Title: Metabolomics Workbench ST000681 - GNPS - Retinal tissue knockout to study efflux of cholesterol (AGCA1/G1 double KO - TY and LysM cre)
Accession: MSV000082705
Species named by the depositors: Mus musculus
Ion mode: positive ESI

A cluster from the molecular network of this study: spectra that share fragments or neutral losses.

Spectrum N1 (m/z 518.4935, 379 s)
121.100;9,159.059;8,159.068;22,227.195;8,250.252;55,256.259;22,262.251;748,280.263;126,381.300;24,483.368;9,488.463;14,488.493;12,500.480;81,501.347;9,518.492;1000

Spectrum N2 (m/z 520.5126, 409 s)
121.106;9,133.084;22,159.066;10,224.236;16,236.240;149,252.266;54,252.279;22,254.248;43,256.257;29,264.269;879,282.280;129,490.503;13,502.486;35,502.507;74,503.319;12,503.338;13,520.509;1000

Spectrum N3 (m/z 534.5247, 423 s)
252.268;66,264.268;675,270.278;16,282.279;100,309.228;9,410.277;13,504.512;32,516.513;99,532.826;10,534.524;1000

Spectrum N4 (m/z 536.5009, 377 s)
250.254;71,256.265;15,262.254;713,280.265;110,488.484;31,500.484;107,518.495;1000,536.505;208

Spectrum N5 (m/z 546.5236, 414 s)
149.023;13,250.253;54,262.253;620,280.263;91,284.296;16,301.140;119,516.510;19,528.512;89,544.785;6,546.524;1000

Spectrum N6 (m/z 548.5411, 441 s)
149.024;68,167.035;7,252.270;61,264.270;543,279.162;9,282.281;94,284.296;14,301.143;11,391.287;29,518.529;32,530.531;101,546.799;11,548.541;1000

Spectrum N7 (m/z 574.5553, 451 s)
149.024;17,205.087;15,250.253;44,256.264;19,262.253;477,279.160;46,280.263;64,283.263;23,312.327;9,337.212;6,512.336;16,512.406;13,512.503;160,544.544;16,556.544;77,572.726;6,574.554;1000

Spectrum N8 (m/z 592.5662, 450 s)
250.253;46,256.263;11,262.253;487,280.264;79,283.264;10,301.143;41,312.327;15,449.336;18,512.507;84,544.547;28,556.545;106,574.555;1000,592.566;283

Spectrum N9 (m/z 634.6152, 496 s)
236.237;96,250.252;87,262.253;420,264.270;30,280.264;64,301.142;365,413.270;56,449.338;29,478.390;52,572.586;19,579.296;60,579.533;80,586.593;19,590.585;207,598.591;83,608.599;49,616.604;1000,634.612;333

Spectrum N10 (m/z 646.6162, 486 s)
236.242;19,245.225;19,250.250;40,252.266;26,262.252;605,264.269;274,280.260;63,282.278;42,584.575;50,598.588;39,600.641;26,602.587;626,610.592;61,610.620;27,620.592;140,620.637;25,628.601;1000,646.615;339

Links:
N8 - N4: 56.065 (+C4H8)
N9 - N8: 42.049 (+C3H6)
N8 - N7: 18.011 (+H2O)
N10 - N9: 12.001 (+C)
N7 - N1: 56.062 (+C4H8)
N7 - N5: 28.032 (+C2H4)
N2 - N1: 2.019 (+H2)
N6 - N5: 2.018 (+H2)
N6 - N3: 14.016 (+CH2)

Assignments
N4: C34H66NO3+; most likely C34H65NO3 as [M+H]+. No structure assigned. Likely class: Sphingolipids.
N8: The ion is C38H74NO3+. Estimated probability 1.00.
N9: The ion is C41H80NO3+. Estimated probability 1.00.
N7: The ion is C38H72NO2+. Likely class: Fatty Acyls.
N10: C42H80NO3+; most likely C42H79NO3 as [M+H]+. No structure assigned. Likely class: Sphingolipids.
N1: The ion is C34H64NO2+.
N5: The ion is C36H68NO2+. Likely class: Fatty Acyls. Estimated probability 1.00.
N2: The ion is C34H66NO2+. Likely class: Sphingolipids. Estimated probability 1.00.
N6: The ion is C36H70NO2+. Likely class: Sphingolipids.
N3: The ion is C35H68NO2+. Likely class: Sphingolipids. Estimated probability 1.00.
